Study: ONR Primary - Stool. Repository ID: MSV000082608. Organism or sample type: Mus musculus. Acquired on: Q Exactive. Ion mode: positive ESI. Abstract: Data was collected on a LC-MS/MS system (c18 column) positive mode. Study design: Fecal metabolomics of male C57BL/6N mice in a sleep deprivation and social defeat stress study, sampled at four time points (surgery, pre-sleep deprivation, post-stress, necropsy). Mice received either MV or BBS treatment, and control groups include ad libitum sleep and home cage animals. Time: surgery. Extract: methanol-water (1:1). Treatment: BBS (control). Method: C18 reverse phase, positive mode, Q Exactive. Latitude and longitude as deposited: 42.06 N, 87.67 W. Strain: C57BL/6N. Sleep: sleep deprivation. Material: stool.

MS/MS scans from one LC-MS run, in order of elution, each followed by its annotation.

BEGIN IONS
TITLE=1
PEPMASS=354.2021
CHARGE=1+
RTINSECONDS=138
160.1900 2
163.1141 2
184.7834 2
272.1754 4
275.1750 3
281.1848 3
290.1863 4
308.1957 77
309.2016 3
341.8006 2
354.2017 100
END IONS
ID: Formula C17H27N3O5 ([M+H]+), rings plus double bonds: 6. No structure assigned.
Peak formulas, by exact mass: 354.2017 C17H28N3O5+ (precursor); 308.1957 C16H26N3O3+ (loss of CH2O2); 290.1863 C16H24N3O2+ (loss of CH2O2 + H2O); 281.1848 C15H25N2O3+ (loss of C2H3NO2); 275.1750 C16H23N2O2+ (loss of CH5NO3); 272.1754 C16H22N3O+ (loss of CH6O4)

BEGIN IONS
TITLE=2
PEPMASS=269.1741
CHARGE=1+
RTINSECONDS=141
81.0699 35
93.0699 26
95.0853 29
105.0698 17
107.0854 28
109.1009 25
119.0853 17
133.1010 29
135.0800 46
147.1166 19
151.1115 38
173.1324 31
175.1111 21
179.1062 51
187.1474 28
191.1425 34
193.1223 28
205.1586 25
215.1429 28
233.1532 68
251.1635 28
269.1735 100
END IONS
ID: Likely formula C15H24O4 ([M+H]+, ion C15H25O4+).
Peak formulas, by exact mass: 269.1735 C15H25O4+ (precursor); 251.1635 C15H23O3+ (loss of H2O); 233.1532 C15H21O2+ (loss of 2 H2O); 215.1429 C15H19O+ (loss of 3 H2O); 205.1586 C14H21O+ (loss of CH2O2 + H2O); 193.1223 C12H17O2+ (loss of C3H8O2); 191.1425 C13H19O+ (loss of C2H6O3); 187.1474 C14H19+ (loss of CH6O4); 179.1062 C11H15O2+ (loss of C4H10O2); 175.1111 C12H15O+ (loss of C3H10O3); 173.1324 C13H17+ (loss of C2H8O4); 151.1115 C10H15O+; 147.1166 C11H15+; 135.0800 C9H11O+; 133.1010 C10H13+; 119.0853 C9H11+; 109.1009 C8H13+; 107.0854 C8H11+; 105.0698 C8H9+; 95.0853 C7H11+; 93.0699 C7H9+; 81.0699 C6H9+
Possible structures for C15H24O4 [M+H]+ (probability): Deoxydihydro-artemisinin, CC1CCC2C(C)C(O)OC3OC4(C)CCC1C32O4 (0.08); CC1CCC2C(C)COC3OC4(C)CCC1C32OO4 (0.03); something else (0.89)

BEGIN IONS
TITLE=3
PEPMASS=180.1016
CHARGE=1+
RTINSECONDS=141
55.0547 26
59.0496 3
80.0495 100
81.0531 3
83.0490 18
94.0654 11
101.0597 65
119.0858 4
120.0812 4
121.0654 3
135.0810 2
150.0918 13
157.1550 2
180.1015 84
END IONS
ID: The ion is C10H14NO2+.
Peak formulas, by exact mass: 180.1015 C10H14NO2+ (precursor); 150.0918 C9H12NO+ (loss of CH2O); 120.0812 C8H10N+ (loss of C2H4O2); 101.0597 C5H9O2+ (loss of C5H5N); 94.0654 C6H8N+ (loss of C4H6O2); 83.0490 C5H7O+ (loss of C5H7NO); 80.0495 C5H6N+; 55.0547 C4H7+
Possible structures for C10H14NO2 [M]+ (probability): carboxybutylpyridinium, O=C(O)CCCC[n+]1ccccc1 (0.29); something else (0.71)

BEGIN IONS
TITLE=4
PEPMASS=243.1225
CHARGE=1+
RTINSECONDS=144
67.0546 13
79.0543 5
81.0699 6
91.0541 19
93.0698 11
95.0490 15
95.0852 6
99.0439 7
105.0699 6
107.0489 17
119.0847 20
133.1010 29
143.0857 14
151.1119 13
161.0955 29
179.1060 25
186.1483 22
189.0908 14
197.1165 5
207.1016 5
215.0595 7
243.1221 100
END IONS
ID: Best formula C12H18O5 as [M+H]+; not identified further.
Peak formulas, by exact mass: 243.1221 C12H19O5+ (precursor); 207.1016 C12H15O3+ (loss of 2 H2O); 197.1165 C11H17O3+ (loss of CH2O2); 189.0908 C12H13O2+ (loss of 3 H2O); 179.1060 C11H15O2+ (loss of CH2O2 + H2O); 161.0955 C11H13O+ (loss of CH6O4); 151.1119 C10H15O+ (loss of C2H4O4); 143.0857 C11H11+; 133.1010 C10H13+; 119.0847 C9H11+; 107.0489 C7H7O+; 105.0699 C8H9+; 99.0439 C5H7O2+; 95.0852 C7H11+; 95.0490 C6H7O+; 93.0698 C7H9+; 91.0541 C7H7+; 81.0699 C6H9+; 79.0543 C6H7+; 67.0546 C5H7+

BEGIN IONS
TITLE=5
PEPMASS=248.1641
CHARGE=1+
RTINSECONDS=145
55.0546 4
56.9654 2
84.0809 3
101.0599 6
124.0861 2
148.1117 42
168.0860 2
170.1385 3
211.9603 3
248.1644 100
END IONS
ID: The ion is C15H22NO2+.
Peak formulas, by exact mass: 248.1644 C15H22NO2+ (precursor); 148.1117 C10H14N+; 101.0599 C5H9O2+; 84.0809 C5H10N+; 55.0546 C4H7+
